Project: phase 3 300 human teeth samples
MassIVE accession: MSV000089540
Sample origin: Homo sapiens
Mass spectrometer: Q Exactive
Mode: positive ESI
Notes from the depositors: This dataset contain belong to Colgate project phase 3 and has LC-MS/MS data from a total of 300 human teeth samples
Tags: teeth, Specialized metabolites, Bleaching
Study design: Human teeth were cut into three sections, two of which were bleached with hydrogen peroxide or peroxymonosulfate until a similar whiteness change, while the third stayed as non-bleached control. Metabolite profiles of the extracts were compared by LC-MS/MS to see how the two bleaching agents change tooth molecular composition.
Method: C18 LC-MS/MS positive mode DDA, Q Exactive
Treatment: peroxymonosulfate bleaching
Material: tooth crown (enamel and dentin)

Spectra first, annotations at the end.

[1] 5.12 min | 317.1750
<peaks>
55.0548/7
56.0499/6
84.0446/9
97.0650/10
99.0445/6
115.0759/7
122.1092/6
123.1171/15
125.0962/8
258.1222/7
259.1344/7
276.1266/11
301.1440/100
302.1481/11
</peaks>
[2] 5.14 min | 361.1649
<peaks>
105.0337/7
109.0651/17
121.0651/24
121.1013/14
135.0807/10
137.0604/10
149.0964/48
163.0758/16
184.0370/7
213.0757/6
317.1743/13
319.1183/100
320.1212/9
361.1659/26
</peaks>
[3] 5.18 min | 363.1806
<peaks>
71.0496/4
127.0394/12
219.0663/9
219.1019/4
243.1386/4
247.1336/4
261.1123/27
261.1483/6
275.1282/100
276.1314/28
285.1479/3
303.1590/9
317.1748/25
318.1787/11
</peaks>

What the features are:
1 (317.1750): The ion is C19H25O4+.
Annotated peaks: 301.1440 = C18H21O4+ loss of CH4; 259.1344 = C16H19O3+ loss of C3H6O; 125.0962 = C8H13O+; 123.1171 = C9H15+; 115.0759 = C6H11O2+; 99.0445 = C5H7O2+; 97.0650 = C6H9O+; 55.0548 = C4H7+
2 (361.1649): Ion C20H25O6+, likely [M+H]+ of C20H24O6; structure open. Estimated probability 0.92.
Annotated peaks: 361.1659 = C20H25O6+ precursor; 319.1183 = C17H19O6+ loss of C3H6; 213.0757 = C10H13O5+; 163.0758 = C10H11O2+; 149.0964 = C10H13O+; 137.0604 = C8H9O2+; 135.0807 = C9H11O+; 121.1013 = C9H13+; 121.0651 = C8H9O+; 109.0651 = C7H9O+; 105.0337 = C7H5O+
3 (363.1806): Ion C20H27O6+, likely [M+H]+ of C20H26O6; structure open.
Annotated peaks: 317.1748 = C19H25O4+ loss of CH2O2; 303.1590 = C18H23O4+ loss of C2H4O2; 275.1282 = C16H19O4+ loss of C4H8O2; 261.1483 = C16H21O3+; 261.1123 = C15H17O4+; 219.0663 = C12H11O4+; 127.0394 = C6H7O3+
